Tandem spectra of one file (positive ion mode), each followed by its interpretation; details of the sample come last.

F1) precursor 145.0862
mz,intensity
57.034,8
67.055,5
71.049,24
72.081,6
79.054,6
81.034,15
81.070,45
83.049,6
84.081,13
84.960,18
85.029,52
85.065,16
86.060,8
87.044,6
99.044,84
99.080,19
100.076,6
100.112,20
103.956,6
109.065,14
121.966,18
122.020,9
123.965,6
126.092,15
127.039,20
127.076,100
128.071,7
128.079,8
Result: Formula C7H12O3 ([M+H]+), rings plus double bonds: 2. No structure assigned. It comes off at 41 s.

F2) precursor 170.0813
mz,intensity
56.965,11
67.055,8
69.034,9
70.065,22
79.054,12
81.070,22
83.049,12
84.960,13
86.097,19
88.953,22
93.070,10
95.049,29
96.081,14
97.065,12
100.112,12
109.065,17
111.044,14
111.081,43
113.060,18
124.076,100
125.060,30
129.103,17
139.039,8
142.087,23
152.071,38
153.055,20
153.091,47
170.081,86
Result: Fragments: 152.071 C8H10NO2+, 142.087 C7H12NO2+, 125.060 C7H9O2+, 124.076 C7H10NO+, 111.081 C7H11O+, 95.049 C6H7O+. Ion formula C8H12NO3+; adduct and structure open. (p = 0.99). It comes off at 36 s.

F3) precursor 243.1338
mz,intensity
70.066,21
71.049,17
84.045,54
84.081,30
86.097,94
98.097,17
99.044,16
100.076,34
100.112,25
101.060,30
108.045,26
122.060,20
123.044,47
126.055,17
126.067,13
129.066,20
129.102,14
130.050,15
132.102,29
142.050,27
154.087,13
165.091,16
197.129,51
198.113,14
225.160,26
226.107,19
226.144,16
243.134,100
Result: Ion formula C11H19N2O4+; adduct and structure open. (p = 1.00). It comes off at 37 s.

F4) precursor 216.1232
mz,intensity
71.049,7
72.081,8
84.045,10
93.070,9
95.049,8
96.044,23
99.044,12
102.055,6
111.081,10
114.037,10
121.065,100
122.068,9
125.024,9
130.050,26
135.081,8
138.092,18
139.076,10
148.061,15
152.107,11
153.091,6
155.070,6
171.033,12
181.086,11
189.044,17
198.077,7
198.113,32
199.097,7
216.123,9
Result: Assigned ions: 198.113 C10H16NO3+, 130.050 C5H8NO3+, 121.065 C8H9O+. Ion formula C10H18NO4+; adduct and structure open. (p = 0.99). It comes off at 46 s.

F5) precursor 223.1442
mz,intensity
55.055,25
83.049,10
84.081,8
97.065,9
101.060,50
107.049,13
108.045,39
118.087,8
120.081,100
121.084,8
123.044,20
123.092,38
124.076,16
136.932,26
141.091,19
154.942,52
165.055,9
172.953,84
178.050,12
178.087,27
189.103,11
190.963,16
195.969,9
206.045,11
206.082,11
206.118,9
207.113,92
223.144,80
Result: Main product ions: 207.113 C11H15N2O2+, 120.081 C8H10N+, 108.045 C6H6NO+, 101.060 C5H9O2+. Ion formula C12H19N2O2+; adduct and structure open. (p = 0.98). It comes off at 38 s.

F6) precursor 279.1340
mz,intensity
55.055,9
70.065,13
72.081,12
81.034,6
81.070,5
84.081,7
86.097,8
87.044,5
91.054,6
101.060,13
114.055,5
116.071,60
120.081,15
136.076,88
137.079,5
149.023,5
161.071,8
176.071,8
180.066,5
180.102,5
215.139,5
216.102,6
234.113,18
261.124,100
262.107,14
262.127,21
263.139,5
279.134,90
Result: Peaks explained: 261.124 C14H17N2O3+, 136.076 C8H10NO+, 116.071 C5H10NO2+. Likely formula C14H18N2O4 ([M+H]+, ion C14H19N2O4+). Class: Carboxylic acids and derivatives. (p = 0.98). It comes off at 41 s.
Candidates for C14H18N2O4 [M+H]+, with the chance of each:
  30% tyrosyl-proline, NC(Cc1ccc(O)cc1)C(=O)N1CCCC1C(=O)O
  70% none of these

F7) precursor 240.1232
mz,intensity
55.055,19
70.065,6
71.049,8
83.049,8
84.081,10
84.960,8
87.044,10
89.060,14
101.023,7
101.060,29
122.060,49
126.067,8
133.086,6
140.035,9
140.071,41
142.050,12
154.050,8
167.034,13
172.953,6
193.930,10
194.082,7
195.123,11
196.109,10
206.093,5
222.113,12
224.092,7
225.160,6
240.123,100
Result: Likely formula C12H17NO4 ([M+H]+, ion C12H18NO4+). (p = 0.77). It comes off at 37 s.

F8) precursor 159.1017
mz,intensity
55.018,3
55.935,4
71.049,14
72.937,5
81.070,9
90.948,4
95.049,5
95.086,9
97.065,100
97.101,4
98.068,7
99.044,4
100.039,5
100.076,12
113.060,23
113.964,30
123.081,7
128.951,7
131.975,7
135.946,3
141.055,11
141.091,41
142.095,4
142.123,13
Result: Likely formula C8H14O3 ([M+H]+, ion C8H15O3+). (p = 0.92). It comes off at 42 s.

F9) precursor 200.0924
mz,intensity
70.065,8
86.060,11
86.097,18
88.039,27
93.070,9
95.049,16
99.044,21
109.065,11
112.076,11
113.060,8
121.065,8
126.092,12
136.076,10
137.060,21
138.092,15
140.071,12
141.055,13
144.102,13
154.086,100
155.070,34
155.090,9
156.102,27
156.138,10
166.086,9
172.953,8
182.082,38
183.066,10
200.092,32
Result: Peaks explained: 182.082 C9H12NO3+, 156.102 C8H14NO2+, 155.070 C8H11O3+, 154.086 C8H12NO2+, 99.044 C5H7O2+, 88.039 C3H6NO2+. Ion formula C9H14NO4+; adduct and structure open. (p = 0.99). It comes off at 35 s.

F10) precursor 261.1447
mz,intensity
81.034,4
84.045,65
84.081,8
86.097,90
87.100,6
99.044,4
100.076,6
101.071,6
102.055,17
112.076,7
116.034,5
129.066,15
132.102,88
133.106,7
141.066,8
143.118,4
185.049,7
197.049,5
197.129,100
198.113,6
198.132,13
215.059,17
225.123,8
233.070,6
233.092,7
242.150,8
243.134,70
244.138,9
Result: Likely formula C11H20N2O5 ([M+H]+, ion C11H21N2O5+). Class: Carboxylic acids and derivatives. (p = 0.96). It comes off at 40 s.
Candidates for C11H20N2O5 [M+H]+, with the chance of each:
  43% glutamylisoleucine, CCC(C)C(NC(=O)C(N)CCC(=O)O)C(=O)O
  3% Glu-Leu, CC(C)CC(NC(=O)C(N)CCC(=O)O)C(=O)O
  3% gamma-Glu-Ile, CCC(C)C(NC(=O)CCC(N)C(=O)O)C(=O)O
  51% none of these

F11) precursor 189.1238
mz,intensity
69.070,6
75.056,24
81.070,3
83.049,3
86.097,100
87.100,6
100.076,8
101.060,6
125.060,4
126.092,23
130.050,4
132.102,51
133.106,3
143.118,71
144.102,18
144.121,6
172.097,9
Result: Fragments: 144.102 C7H14NO2+, 143.118 C7H15N2O+, 132.102 C6H14NO2+, 126.092 C7H12NO+, 86.097 C5H12N+, 75.056 C2H7N2O+. Ion formula C8H17N2O3+; adduct and structure open. Class: Carboxylic acids and derivatives. (p = 1.00). It comes off at 35 s.

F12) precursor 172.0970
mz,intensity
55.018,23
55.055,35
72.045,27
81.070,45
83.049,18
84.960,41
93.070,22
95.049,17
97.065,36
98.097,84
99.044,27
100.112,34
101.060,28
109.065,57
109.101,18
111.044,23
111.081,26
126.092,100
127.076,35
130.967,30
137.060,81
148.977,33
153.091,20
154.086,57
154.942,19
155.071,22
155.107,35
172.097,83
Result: Ion formula C8H14NO3+; adduct and structure open. (p = 0.99). It comes off at 46 s.

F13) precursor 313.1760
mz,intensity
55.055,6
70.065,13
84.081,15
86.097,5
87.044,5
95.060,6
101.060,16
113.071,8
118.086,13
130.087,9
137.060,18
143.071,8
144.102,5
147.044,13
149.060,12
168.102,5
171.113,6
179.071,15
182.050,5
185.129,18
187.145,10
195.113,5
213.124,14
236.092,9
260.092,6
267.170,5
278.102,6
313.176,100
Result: Formula only (level 4): C15H24N2O5, [M+H]+. It comes off at 35 s.

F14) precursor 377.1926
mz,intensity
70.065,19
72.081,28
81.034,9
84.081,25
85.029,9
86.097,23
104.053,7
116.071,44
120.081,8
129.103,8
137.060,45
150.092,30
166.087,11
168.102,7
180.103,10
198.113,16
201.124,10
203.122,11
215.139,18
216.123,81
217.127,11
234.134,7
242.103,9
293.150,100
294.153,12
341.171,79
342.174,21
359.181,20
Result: Peaks explained: 293.150 C15H21N2O4+, 216.123 C10H18NO4+. Likely formula C16H28N2O8 ([M+H]+, ion C16H29N2O8+). Class: Carboxylic acids and derivatives. (p = 0.87). It comes off at 37 s.
Candidates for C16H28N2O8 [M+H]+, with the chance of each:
  9% CC(C)C(NCC(=O)C(O)C(O)C(O)CO)C(=O)N1CCCC1C(=O)O (in silico)
  5% CC(C)C(NCC1(O)OC(CO)C(O)C1O)C(=O)N1CCCC1C(=O)O (in silico)
  86% none of these

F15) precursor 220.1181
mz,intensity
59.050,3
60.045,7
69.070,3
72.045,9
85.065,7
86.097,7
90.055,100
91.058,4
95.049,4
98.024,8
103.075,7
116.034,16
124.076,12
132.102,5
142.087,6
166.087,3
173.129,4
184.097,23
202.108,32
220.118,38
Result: Main product ions: 202.108 C9H16NO4+, 184.097 C9H14NO3+, 116.034 C4H6NO3+, 90.055 C3H8NO2+. Putatively pantothenic acid (C9H17NO5, [M+H]+): CC(C)(CO)C(O)C(=O)NCCC(=O)O Regioisomers cannot be ruled out by MS2. (Organic oxygen compounds > Organooxygen compounds). It comes off at 36 s.

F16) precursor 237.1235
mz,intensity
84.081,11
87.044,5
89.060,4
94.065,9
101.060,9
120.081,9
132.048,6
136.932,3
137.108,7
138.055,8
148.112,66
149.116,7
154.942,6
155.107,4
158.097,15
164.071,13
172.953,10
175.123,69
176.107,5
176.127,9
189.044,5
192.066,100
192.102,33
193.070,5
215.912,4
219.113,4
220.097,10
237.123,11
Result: Ion formula C12H17N2O3+; adduct and structure open. (p = 0.98). It comes off at 44 s.
Candidates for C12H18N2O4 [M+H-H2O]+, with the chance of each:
  15% pyrraline, NC(CCCCn1c(C=O)ccc1CO)C(=O)O
  85% none of these

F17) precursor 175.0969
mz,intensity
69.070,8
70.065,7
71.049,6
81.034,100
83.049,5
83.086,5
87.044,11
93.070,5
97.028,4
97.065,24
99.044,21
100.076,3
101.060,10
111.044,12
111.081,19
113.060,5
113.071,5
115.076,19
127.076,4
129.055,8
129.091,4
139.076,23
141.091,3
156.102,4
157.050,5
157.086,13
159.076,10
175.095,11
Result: Likely formula C8H14O4 ([M+H]+, ion C8H15O4+). (p = 0.80). It comes off at 34 s.

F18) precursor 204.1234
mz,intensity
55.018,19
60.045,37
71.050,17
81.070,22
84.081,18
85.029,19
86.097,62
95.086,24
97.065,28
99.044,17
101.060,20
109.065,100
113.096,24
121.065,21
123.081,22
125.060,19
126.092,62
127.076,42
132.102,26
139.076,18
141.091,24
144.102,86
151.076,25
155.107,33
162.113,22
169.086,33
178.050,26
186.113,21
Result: Ion formula C9H18NO4+; adduct and structure open. (p = 0.97). It comes off at 44 s.

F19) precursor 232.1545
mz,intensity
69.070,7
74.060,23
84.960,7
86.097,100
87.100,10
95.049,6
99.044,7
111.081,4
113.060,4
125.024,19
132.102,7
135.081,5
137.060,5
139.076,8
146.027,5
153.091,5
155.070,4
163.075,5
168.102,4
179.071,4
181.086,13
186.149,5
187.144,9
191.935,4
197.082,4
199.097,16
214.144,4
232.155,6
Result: Assigned ions: 139.076 C8H11O2+, 132.102 C6H14NO2+, 125.024 C6H5O3+, 86.097 C5H12N+, 74.060 C3H8NO+, 69.070 C5H9+. Ion formula C11H22NO4+; adduct and structure open. Class: Carboxylic acids and derivatives. (p = 1.00). It comes off at 46 s.

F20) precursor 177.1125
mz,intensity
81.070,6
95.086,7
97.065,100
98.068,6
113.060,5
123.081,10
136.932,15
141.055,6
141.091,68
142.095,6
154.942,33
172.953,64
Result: Ion formula C8H17O4+; adduct and structure open. (p = 0.95). It comes off at 44 s.
Candidates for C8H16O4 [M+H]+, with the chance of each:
  20% 2,3,5,6-tetramethyl-1,4-dioxane-2,5-diol, CC1OC(C)(O)C(C)OC1(C)O
  7% 2-(hydroxymethyl)-2,4,5-trimethyloxolane-3,4-diol, CC1OC(C)(CO)C(O)C1(C)O
  3% 4-hydroxy-3-(2-hydroxyethyl)-4-methylpentanoic acid, CC(C)(O)C(CCO)CC(=O)O (in silico)
  70% none of these

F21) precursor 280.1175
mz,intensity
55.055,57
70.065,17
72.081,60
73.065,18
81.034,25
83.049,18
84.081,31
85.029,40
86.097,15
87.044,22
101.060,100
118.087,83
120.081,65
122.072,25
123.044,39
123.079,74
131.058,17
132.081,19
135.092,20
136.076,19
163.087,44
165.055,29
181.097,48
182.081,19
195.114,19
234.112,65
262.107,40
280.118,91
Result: Assigned ions: 234.112 C13H16NO3+, 118.087 C5H12NO2+, 101.060 C5H9O2+. Ion formula C14H18NO5+; adduct and structure open. (p = 0.98). It comes off at 34 s.

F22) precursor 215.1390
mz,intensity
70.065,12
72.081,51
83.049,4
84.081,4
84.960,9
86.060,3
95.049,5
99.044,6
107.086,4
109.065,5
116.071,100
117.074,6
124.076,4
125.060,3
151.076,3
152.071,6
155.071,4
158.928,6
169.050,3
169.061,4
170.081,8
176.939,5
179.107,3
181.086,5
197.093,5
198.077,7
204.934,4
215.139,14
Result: Fragments: 170.081 C8H12NO3+, 152.071 C8H10NO2+, 116.071 C5H10NO2+, 99.044 C5H7O2+, 72.081 C4H10N+, 70.065 C4H8N+. Ion formula C10H19N2O3+; adduct and structure open. Class: Carboxylic acids and derivatives. (p = 1.00). It comes off at 36 s.

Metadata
Species: Homo sapiens
MS platform: Q Exactive
Study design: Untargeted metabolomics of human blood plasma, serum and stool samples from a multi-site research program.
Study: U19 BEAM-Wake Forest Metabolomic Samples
